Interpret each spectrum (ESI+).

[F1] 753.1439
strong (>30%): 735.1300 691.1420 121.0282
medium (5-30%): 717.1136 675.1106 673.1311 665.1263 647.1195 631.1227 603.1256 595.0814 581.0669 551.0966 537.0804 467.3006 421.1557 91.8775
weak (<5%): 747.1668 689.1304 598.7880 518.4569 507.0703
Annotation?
Unassigned. Elutes at 68.7 min.

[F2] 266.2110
strong (>30%): 224.2001 [C14H26NO+] 196.2055 [C13H26N+]
medium (5-30%): 266.2110 [precursor] 248.1987 [C16H26NO+] 238.2157 [C15H28NO+] 236.2010 [C15H26NO+] 123.1166 [C9H15+] 95.0857 [C7H11+] 91.8834 81.0704 [C6H9+]
weak (<5%): 120.9087 59.0121
What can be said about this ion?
The ion is C16H28NO2+. Elutes at 68.6 min.

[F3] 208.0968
strong (>30%): 120.0807 [C8H10N+ phenylalanine immonium]
medium (5-30%): 166.0857 [C9H12NO2+] 162.0905 [C10H12NO+]
weak (<5%): 149.0592 [C9H9O2+ from *C(Cc1ccccc1)C(=O)O] 85.0021 84.9600
Annotation?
N-acetylphenylalanine, C11H13NO3, [M+H]+, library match (level 2). SMILES CC(=O)NC(Cc1ccccc1)C(=O)O. Belongs to Carboxylic acids and derivatives. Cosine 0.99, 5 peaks. Elutes at 68.7 min.

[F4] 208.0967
strong (>30%): 120.0807 [C8H10N+ phenylalanine immonium]
medium (5-30%): 166.0857 [C9H12NO2+] 162.0907 [C10H12NO+]
weak (<5%): 162.0071 149.0594 [C9H9O2+ from *C(Cc1ccccc1)C(=O)O] 143.9968 136.0751 126.8957 107.0491 84.9602
Best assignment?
Putatively N-acetylphenylalanine (C11H13NO3, [M+H]+): CC(=O)NC(Cc1ccccc1)C(=O)O. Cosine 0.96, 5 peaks. Elutes at 68.9 min.

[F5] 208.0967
strong (>30%): 120.0806 [C8H10N+ phenylalanine immonium]
medium (5-30%): 166.0855 [C9H12NO2+] 162.0909 [C10H12NO+]
weak (<5%): 149.0592 [C9H9O2+ from *C(Cc1ccccc1)C(=O)O] 107.0489 84.9599
What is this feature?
Level 2: N-acetylphenylalanine | C11H13NO3 | [M+H]+ | N(C(C)=O)C(Cc1ccccc1)C(=O)O. Belongs to Organic acids and derivatives / Carboxylic acids and derivatives. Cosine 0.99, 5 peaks. Elutes at 68.8 min.

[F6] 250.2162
strong (>30%): 250.2154 [precursor]
medium (5-30%): 232.1689 122.0596 [C7H8NO+] 110.0601 [C6H8NO+] 96.0444 [C5H6NO+]
weak (<5%): 209.1284 194.1245 152.1060 [C9H14NO+] 148.0760 138.0904 [C8H12NO+] 134.0589 73.9725
What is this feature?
C16H28NO+; most likely C16H27NO as [M+H]+. No structure assigned. Elutes at 68.8 min.

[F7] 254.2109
strong (>30%): 237.1839 [C15H25O2+] 219.1734 [C15H23O+] 201.1629 [C15H21+] 177.1634 [C13H21+] 153.0907 [C9H13O2+] 135.0803 [C9H11O+] 121.0648 [C8H9O+] 107.0858 [C8H11+] 97.1016 [C7H13+] 95.0860 [C7H11+] 93.0702 [C7H9+] 83.0860 [C6H11+]
medium (5-30%): 159.1165 [C12H15+] 149.0956 139.0748 [C8H11O2+] 123.1167 [C9H15+] 121.1010 [C9H13+] 109.1012 [C8H13+] 81.0703 [C6H9+] 69.0705 [C5H9+] 57.0707 [C4H9+] 55.0551 [C4H7+]
What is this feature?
The ion is C15H28NO2+. Elutes at 68.7 min.

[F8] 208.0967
strong (>30%): 166.0860 [C9H12NO2+] 120.0807 [C8H10N+ phenylalanine immonium]
medium (5-30%): 162.0905 [C10H12NO+] 84.9601
weak (<5%): 197.1576 190.1219 178.8477 149.0592 [C9H9O2+ from *C(Cc1ccccc1)C(=O)O] 136.0751 134.1525 107.0494 103.0547 [C8H7+]
What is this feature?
[M+H]+, C11H13NO3, CC(=O)NC(Cc1ccccc1)C(=O)O, N-acetylphenylalanine [level 2]. Belongs to Organic acids and derivatives / Carboxylic acids and derivatives. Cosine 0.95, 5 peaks. Elutes at 68.8 min.

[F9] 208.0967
strong (>30%): 120.0807 [C8H10N+ phenylalanine immonium]
medium (5-30%): 166.0857 [C9H12NO2+] 162.0906 [C10H12NO+]
weak (<5%): 149.0591 [C9H9O2+ from *C(Cc1ccccc1)C(=O)O] 107.0493 84.9600 52.0155
Identity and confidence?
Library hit: N-acetylphenylalanine; C11H13NO3; [M+H]+; CC(=O)NC(Cc1ccccc1)C(=O)O. (Organic acids and derivatives / Carboxylic acids and derivatives). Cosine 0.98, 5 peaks. Elutes at 68.8 min.

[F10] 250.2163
strong (>30%): 250.2154 [precursor]
medium (5-30%): 232.1683 134.0593 122.0599 [C7H8NO+] 110.0600 [C6H8NO+] 96.0443 [C5H6NO+]
weak (<5%): 222.2209 [C15H28N+] 222.1837 [C14H24NO+] 194.1244 138.0902 [C8H12NO+] 133.1004 [C10H13+] 123.8493 60.9356 57.0707 [C4H9+]
Best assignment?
C16H28NO+; most likely C16H27NO as [M+H]+. No structure assigned. Elutes at 68.8 min.

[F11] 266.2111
strong (>30%): 224.2001 [C14H26NO+] 196.2054 [C13H26N+]
medium (5-30%): 266.2118 [precursor] 248.2002 [C16H26NO+] 238.2158 [C15H28NO+] 236.2003 [C15H26NO+] 123.1167 [C9H15+] 95.0857 [C7H11+] 91.8777 81.0703 [C6H9+] 60.0451 [C2H6NO+]
weak (<5%): 214.7506
What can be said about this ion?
The ion is C16H28NO2+. Elutes at 68.6 min.

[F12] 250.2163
strong (>30%): 250.2152 [precursor]
medium (5-30%): 232.1687 194.1258 122.0600 [C7H8NO+] 110.0600 [C6H8NO+] 96.0445 [C5H6NO+]
weak (<5%): 247.7993 222.2206 [C15H28N+] 204.1735 [C14H22N+] 152.1062 [C9H14NO+] 148.0744 134.0591 85.1019 [C6H13+] 81.0703 [C6H9+] 78.9004 71.0860 [C5H11+] 57.0707 [C4H9+] 55.9123
Identity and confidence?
C16H28NO+; most likely C16H27NO as [M+H]+. No structure assigned. Elutes at 68.7 min.

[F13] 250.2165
strong (>30%): 250.2154 [precursor]
medium (5-30%): 232.1687 122.0597 [C7H8NO+] 110.0602 [C6H8NO+] 96.0445 [C5H6NO+]
weak (<5%): 222.2195 [C15H28N+] 206.1951 202.8423 194.1253 193.1571 [C13H21O+] 170.1624 148.0755 138.0905 [C8H12NO+] 134.0598 120.0804 [C8H10N+] 73.9751 73.9444 66.0236 57.0707 [C4H9+] 56.0299
Identity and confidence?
C16H28NO+; most likely C16H27NO as [M+H]+. No structure assigned. Elutes at 68.6 min.

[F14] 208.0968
strong (>30%): 120.0807 [C8H10N+ phenylalanine immonium]
medium (5-30%): 166.0858 [C9H12NO2+] 162.0908 [C10H12NO+]
weak (<5%): 167.9953 149.0592 [C9H9O2+ from *C(Cc1ccccc1)C(=O)O] 136.0757 131.0487 [C9H7O+] 107.0490 100.0571 99.9482 84.9601
What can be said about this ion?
N-acetylphenylalanine, C11H13NO3, [M+H]+, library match (level 2). SMILES CC(=O)NC(Cc1ccccc1)C(=O)O. Class: Organic acids and derivatives / Carboxylic acids and derivatives. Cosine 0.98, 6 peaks. Elutes at 68.6 min.

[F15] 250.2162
strong (>30%): 250.2155 [precursor]
medium (5-30%): 232.1688 194.1255 138.0906 [C8H12NO+] 122.0598 [C7H8NO+] 110.0602 [C6H8NO+]
weak (<5%): 222.2211 [C15H28N+] 159.8865 152.1062 [C9H14NO+] 134.0595 123.1179 109.1015 [C8H13+] 97.1016 [C7H13+] 96.0446 [C5H6NO+] 57.9368 57.0705 [C4H9+]
Annotation?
C16H28NO+; most likely C16H27NO as [M+H]+. No structure assigned. Elutes at 68.8 min.

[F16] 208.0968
strong (>30%): 120.0807 [C8H10N+ phenylalanine immonium]
medium (5-30%): 166.0856 [C9H12NO2+] 162.0907 [C10H12NO+]
weak (<5%): 149.0591 [C9H9O2+ from *C(Cc1ccccc1)C(=O)O] 96.9970 84.9603
What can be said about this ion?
Level 2: N-acetylphenylalanine | C11H13NO3 | [M+H]+ | CC(=O)NC(Cc1ccccc1)C(=O)O. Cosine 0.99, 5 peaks. Elutes at 68.8 min.

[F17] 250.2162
strong (>30%): 250.2154 [precursor]
medium (5-30%): 232.1688 194.1245 134.0595 122.0598 [C7H8NO+] 110.0598 [C6H8NO+] 96.0444 [C5H6NO+]
weak (<5%): 193.1214 168.0805 152.1061 [C9H14NO+] 148.0755 117.9722 109.0888 89.0604 81.0704 [C6H9+] 57.0708 [C4H9+]
What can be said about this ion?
C16H28NO+; most likely C16H27NO as [M+H]+. No structure assigned. Elutes at 68.7 min.

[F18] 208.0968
strong (>30%): 166.0857 [C9H12NO2+] 120.0807 [C8H10N+ phenylalanine immonium]
medium (5-30%): 162.0910 [C10H12NO+]
weak (<5%): 149.0587 [C9H9O2+ from *C(Cc1ccccc1)C(=O)O] 107.0491 90.0016 84.9600 64.0291
Which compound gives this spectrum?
Level 2: N-acetylphenylalanine | C11H13NO3 | [M+H]+ | CC(=O)NC(Cc1ccccc1)C(=O)O. Class: Carboxylic acids and derivatives. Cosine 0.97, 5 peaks. Elutes at 68.6 min.

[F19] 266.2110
strong (>30%): 224.2005 [C14H26NO+] 196.2054 [C13H26N+]
medium (5-30%): 266.2097 [precursor] 248.1994 [C16H26NO+] 238.2155 [C15H28NO+] 236.1996 [C15H26NO+] 179.1790 [C13H23+] 109.1014 [C8H13+] 97.1011 [C7H13+] 95.0856 [C7H11+] 83.0862 [C6H11+]
weak (<5%): 118.1162
Identity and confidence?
The ion is C16H28NO2+. Elutes at 68.6 min.

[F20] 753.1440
strong (>30%): 735.1335 [C28H32FN2O18S+] 121.0283
medium (5-30%): 728.9506 717.1180 693.1263 [C26H30FN2O17S+] 691.1410 [C27H32FN2O16S+] 675.1107 [C26H28FN2O16S+] 665.1300 657.1035 647.1168 631.1194 603.1201 581.0742 534.9167 110.9976 [C4FN2O+] 106.9931
What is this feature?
C28H34FN2O19S+ fits the precursor and fragments; [M+H]+ of C28H33FN2O19S. Structure not assigned. Elutes at 68.8 min.

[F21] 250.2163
strong (>30%): 250.2153 [precursor]
medium (5-30%): 232.1688 194.1247 148.0753 134.0594 122.0595 [C7H8NO+] 110.0601 [C6H8NO+] 96.0446 [C5H6NO+]
weak (<5%): 141.1293 138.0903 [C8H12NO+] 89.0600 67.0548 [C5H7+] 57.0708 [C4H9+]
What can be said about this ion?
C16H28NO+; most likely C16H27NO as [M+H]+. No structure assigned. Elutes at 68.7 min.

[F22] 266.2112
strong (>30%): 224.1998 [C14H26NO+] 196.2052 [C13H26N+]
medium (5-30%): 266.2104 [precursor] 248.1995 [C16H26NO+] 238.2143 [C15H28NO+] 236.1994 [C15H26NO+] 95.0859 [C7H11+] 60.0450 [C2H6NO+]
What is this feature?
The ion is C16H28NO2+. Elutes at 68.6 min.

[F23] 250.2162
strong (>30%): 250.2152 [precursor]
medium (5-30%): 232.1689 194.1250 134.0595 122.0599 [C7H8NO+] 110.0601 [C6H8NO+] 96.0447 [C5H6NO+]
weak (<5%): 149.1673 148.0744 138.0910 [C8H12NO+] 120.9869 69.0639
Annotation?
C16H28NO+; most likely C16H27NO as [M+H]+. No structure assigned. Elutes at 68.8 min.

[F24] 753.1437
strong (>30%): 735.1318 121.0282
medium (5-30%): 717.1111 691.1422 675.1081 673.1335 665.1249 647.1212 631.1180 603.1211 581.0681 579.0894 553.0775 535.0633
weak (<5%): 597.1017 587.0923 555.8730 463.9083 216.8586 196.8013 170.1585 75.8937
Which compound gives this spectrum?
No confident match or formula. Elutes at 68.7 min.

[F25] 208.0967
strong (>30%): 166.0858 [C9H12NO2+] 120.0807 [C8H10N+ phenylalanine immonium]
medium (5-30%): 162.0908 [C10H12NO+]
weak (<5%): 143.9962 131.0491 [C9H7O+] 107.0490 103.1053 102.9705 84.9599
What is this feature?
Level 2: N-acetylphenylalanine | C11H13NO3 | [M+H]+ | OC(=O)C(Cc1ccccc1)NC(C)=O. Class: Organic acids and derivatives > Carboxylic acids and derivatives. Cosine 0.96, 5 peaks. Elutes at 68.7 min.

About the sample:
Organism: Streptomyces coelicolor
Instrument: Diones UltiMate 3000
Preparation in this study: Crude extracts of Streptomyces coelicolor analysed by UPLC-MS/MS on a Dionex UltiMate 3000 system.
Data set: Streptomyces data August 2019
